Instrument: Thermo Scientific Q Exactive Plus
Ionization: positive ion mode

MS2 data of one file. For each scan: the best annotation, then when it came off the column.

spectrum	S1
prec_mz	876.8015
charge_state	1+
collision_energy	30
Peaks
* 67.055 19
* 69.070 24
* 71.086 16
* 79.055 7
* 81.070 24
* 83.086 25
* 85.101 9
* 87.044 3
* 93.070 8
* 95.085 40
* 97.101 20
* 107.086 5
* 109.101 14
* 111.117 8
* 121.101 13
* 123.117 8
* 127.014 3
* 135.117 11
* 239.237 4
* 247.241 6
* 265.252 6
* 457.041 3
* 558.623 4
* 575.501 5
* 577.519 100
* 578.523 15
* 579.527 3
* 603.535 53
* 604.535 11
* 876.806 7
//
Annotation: Level 3: TG 52:2 | C55H102O6 | [M+NH4]+. tR 17.4 min.
Annotated peaks: 876.806 C55H106NO6+ (precursor); 603.535 C39H71O4+; 577.519 C37H69O4+; 575.501 C37H67O4+; 265.252 C18H33O+; 247.241 C18H31+; 135.117 C10H15+; 123.117 C9H15+; 121.101 C9H13+; 111.117 C8H15+; 109.101 C8H13+; 107.086 C8H11+; 97.101 C7H13+; 95.085 C7H11+; 93.070 C7H9+; 85.101 C6H13+; 83.086 C6H11+; 81.070 C6H9+; 79.055 C6H7+; 71.086 C5H11+; 69.070 C5H9+; 67.055 C5H7+

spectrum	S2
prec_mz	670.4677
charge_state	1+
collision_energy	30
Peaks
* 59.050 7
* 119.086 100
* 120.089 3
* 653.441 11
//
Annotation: Tentative composition C40H64NO7+. (p = 0.77). tR 17.1 min.
Annotated peaks: 653.441 C40H61O7+; 119.086 C9H11+; 59.050 C3H7O+

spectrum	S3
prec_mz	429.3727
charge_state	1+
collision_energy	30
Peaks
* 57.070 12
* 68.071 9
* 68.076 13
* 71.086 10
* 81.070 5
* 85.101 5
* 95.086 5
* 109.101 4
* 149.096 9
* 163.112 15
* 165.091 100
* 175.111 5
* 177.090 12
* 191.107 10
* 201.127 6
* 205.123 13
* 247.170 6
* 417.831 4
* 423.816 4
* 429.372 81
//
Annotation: Composition C29H49O2+; not identified further. Class: Prenol lipids. (p = 0.99). tR 17.1 min.
Ranked candidates: 12% Cc1c(C)c2c(c(C)c1O)C=CC(C)(CCCC(C)CCCC(C)CCCC(C)C)O2 as [M+H]+; 9% Tocopherylquinone, CC1=C(C)C(=O)C(CCC(C)(O)CCCC(C)CCCC(C)CCCC(C)C)=C(C)C1=O as [M+H-H2O]+; 4% Cc1c(C)c2c(c(C)c1O)CCC(C)(CCCC(C)CCCC(C)CCCC(C)(C)O)O2 as [M+H-H2O]+; 3% 13-hydroxy-alpha-tocopherol, Cc1c(C)c2c(c(C)c1O)CCC(C)(CCCC(C)CCCC(C)CCCC(C)CO)O2 as [M+H-H2O]+; 72% not listed
Annotated peaks: 429.372 C29H49O2+ (precursor); 247.170 C16H23O2+; 205.123 C13H17O2+; 201.127 C14H17O+; 191.107 C12H15O2+; 177.090 C11H13O2+; 175.111 C12H15O+; 165.091 C10H13O2+; 163.112 C11H15O+; 149.096 C10H13O+; 95.086 C7H11+; 85.101 C6H13+; 81.070 C6H9+; 71.086 C5H11+; 57.070 C4H9+

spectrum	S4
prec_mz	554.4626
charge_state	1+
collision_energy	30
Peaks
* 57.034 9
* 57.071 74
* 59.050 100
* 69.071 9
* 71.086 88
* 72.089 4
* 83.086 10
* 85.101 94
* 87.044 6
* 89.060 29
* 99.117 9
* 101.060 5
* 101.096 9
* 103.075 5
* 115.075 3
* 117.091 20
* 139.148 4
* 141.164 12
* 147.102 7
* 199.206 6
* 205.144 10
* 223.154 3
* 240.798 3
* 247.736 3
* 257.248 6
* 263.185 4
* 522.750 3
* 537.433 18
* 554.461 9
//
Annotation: Ion C29H64NO8+, likely [M+NH4]+ of C29H60O8; structure open. (p = 0.98). tR 15.4 min.
Ranked candidates for C29H60O8 [M+NH4]+: 22% CCCCCCCCCCOCC(C)OCC(C)OCC(C)OCC(C)OCC(C)OCCOCCO (in silico); 78% not listed
Annotated peaks: 554.461 C29H64NO8+ (precursor); 257.248 C16H33O2+; 205.144 C10H21O4+; 199.206 C13H27O+; 147.102 C7H15O3+; 141.164 C10H21+; 139.148 C10H19+; 117.091 C6H13O2+; 103.075 C5H11O2+; 101.096 C6H13O+; 101.060 C5H9O2+; 99.117 C7H15+; 87.044 C4H7O2+; 85.101 C6H13+; 83.086 C6H11+; 71.086 C5H11+; 69.071 C5H9+; 59.050 C3H7O+; 57.071 C4H9+; 57.034 C3H5O+

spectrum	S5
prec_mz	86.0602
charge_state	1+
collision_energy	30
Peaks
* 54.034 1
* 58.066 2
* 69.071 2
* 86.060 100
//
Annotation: Composition C4H8NO+; not identified further. (p = 0.92). tR 18.0 min.
Ranked candidates for C4H7NO [M+H]+: 24% 1,3-dimethylaziridin-2-one, CC1C(=O)N1C; 6% 3-ethylaziridin-2-one, CCC1NC1=O; 4% 3,3-dimethylaziridin-2-one, CC1(C)NC1=O; 66% not listed
Annotated peaks: 86.060 C4H8NO+ (precursor); 58.066 C3H8N+; 54.034 C3H4N+

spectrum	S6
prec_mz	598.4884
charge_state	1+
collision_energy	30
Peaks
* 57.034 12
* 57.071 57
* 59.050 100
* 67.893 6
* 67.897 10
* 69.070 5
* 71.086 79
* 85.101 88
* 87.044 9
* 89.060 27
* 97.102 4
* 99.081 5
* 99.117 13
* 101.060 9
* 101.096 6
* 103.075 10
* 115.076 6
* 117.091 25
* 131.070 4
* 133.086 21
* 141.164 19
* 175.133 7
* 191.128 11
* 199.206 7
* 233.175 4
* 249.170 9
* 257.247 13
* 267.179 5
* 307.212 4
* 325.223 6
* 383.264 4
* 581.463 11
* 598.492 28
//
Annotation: Ion C31H68NO9+, likely [M+NH4]+ of C31H64O9; structure open. Class: Organooxygen compounds. (p = 0.91). tR 15.3 min.
Ranked candidates for C31H64O9 [M+NH4]+: 13% CCCCCCCCCCOCC(C)OCC(C)OCC(C)OCC(C)OCC(C)OCCOCCOCCO (in silico); 87% not listed
Annotated peaks: 598.492 C31H68NO9+ (precursor); 581.463 C31H65O9+; 383.264 C18H39O8+; 325.223 C15H33O7+; 267.179 C12H27O6+; 257.247 C16H33O2+; 249.170 C12H25O5+; 199.206 C13H27O+; 191.128 C9H19O4+; 175.133 C9H19O3+; 141.164 C10H21+; 117.091 C6H13O2+; 115.076 C6H11O2+; 103.075 C5H11O2+; 101.096 C6H13O+; 101.060 C5H9O2+; 99.117 C7H15+; 99.081 C6H11O+; 97.102 C7H13+; 87.044 C4H7O2+; 85.101 C6H13+; 71.086 C5H11+; 69.070 C5H9+; 59.050 C3H7O+; 57.071 C4H9+; 57.034 C3H5O+

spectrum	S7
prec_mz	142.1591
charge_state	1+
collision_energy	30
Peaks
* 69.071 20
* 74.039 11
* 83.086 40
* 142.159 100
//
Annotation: Composition C9H20N+; not identified further. (p = 0.99). tR 17.5 min.
Annotated peaks: 142.159 C9H20N+ (precursor); 83.086 C6H11+; 69.071 C5H9+

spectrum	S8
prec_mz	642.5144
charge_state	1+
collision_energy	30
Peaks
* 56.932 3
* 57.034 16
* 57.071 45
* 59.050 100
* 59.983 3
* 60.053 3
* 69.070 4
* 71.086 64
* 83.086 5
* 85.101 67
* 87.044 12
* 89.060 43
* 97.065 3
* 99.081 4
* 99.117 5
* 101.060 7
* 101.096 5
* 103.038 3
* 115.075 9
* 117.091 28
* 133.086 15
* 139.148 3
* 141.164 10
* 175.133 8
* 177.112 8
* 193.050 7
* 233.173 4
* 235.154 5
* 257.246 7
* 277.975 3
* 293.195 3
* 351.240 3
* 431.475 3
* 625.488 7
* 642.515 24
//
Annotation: Ion C33H72NO10+, likely [M+NH4]+ of C33H68O10; structure open. Class: Organooxygen compounds. (p = 0.97). tR 15.3 min.
Ranked candidates for C33H68O10 [M+NH4]+: 21% CCCCCCCCCCOCC(C)OCC(C)OCC(C)OCC(C)OCC(C)OCCOCCOCCOCCO (in silico); 79% not listed
Annotated peaks: 642.515 C33H72NO10+ (precursor); 625.488 C33H69O10+; 235.154 C11H23O5+; 193.050 C10H9O4+; 177.112 C8H17O4+; 175.133 C9H19O3+; 141.164 C10H21+; 117.091 C6H13O2+; 115.075 C6H11O2+; 101.096 C6H13O+; 101.060 C5H9O2+; 99.117 C7H15+; 89.060 C4H9O2+; 87.044 C4H7O2+; 85.101 C6H13+; 83.086 C6H11+; 71.086 C5H11+; 69.070 C5H9+; 59.050 C3H7O+; 57.071 C4H9+; 57.034 C3H5O+

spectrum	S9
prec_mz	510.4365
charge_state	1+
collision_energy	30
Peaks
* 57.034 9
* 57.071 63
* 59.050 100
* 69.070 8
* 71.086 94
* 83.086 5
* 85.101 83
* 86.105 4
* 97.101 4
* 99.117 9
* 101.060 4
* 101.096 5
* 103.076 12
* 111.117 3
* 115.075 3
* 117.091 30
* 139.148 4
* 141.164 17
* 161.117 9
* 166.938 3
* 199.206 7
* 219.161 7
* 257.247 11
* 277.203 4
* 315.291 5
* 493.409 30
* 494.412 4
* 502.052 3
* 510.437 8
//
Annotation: Ion C27H60NO7+, likely [M+NH4]+ of C27H56O7; structure open. (p = 0.98). tR 15.5 min.
Annotated peaks: 510.437 C27H60NO7+ (precursor); 493.409 C27H57O7+; 257.247 C16H33O2+; 199.206 C13H27O+; 161.117 C8H17O3+; 141.164 C10H21+; 139.148 C10H19+; 117.091 C6H13O2+; 103.076 C5H11O2+; 101.096 C6H13O+; 101.060 C5H9O2+; 99.117 C7H15+; 97.101 C7H13+; 85.101 C6H13+; 83.086 C6H11+; 71.086 C5H11+; 69.070 C5H9+; 59.050 C3H7O+; 57.071 C4H9+; 57.034 C3H5O+

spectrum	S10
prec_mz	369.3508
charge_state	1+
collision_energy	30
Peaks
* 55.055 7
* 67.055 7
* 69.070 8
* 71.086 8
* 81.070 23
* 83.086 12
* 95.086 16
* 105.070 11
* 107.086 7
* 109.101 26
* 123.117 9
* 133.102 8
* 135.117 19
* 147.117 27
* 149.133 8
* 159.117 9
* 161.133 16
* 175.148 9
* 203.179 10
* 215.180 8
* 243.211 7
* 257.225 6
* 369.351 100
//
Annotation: Composition C27H45+; not identified further. (p = 1.00). tR 18.3 min.
Annotated peaks: 369.351 C27H45+ (precursor); 257.225 C19H29+; 243.211 C18H27+; 215.180 C16H23+; 203.179 C15H23+; 175.148 C13H19+; 161.133 C12H17+; 159.117 C12H15+; 149.133 C11H17+; 147.117 C11H15+; 135.117 C10H15+; 123.117 C9H15+; 109.101 C8H13+; 107.086 C8H11+; 105.070 C8H9+; 95.086 C7H11+; 83.086 C6H11+; 81.070 C6H9+; 71.086 C5H11+; 69.070 C5H9+; 67.055 C5H7+; 55.055 C4H7+

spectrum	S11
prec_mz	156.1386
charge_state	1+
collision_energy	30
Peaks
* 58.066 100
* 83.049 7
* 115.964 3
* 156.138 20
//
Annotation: Triacetonamine, CC1(C)CC(=O)CC(C)(C)N1; C9H17NO, [M+H]+. No standard was run. (p = 0.92). tR 18.1 min.
Ranked candidates for C9H17NO [M+H]+: 92% Triacetonamine, CC1(C)CC(=O)CC(C)(C)N1; 8% not listed
Annotated peaks: 156.138 C9H18NO+ (precursor); 83.049 C5H7O+; 58.066 C3H8N+

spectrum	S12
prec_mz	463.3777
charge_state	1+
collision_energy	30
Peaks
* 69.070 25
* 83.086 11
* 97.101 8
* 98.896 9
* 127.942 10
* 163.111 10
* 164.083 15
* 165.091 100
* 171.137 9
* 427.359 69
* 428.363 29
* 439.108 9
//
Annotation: Ion C29H51O4+, likely [M+H]+ of C29H50O4; structure open. (p = 0.94). tR 15.3 min.
Ranked candidates for C29H50O4 [M+H]+: 45% Cc1c(C)c2c(c(C)c1O)CCC(C)(CCCC(C)CCCC(C)(O)CCCC(C)(C)O)O2; 7% Cc1c(C)c2c(c(C)c1O)CCC(C)(CCCC(C)CC(O)CC(C)CCCC(C)(C)O)O2; 4% CC1=C(C)C(=O)C(CCC(C)(O)CCCC(C)CCCC(C)CCCC(C)CO)=C(C)C1=O; 44% not listed
Annotated peaks: 427.359 C29H47O2+; 165.091 C10H13O2+; 164.083 C10H12O2+•; 163.111 C11H15O+; 97.101 C7H13+; 83.086 C6H11+; 69.070 C5H9+
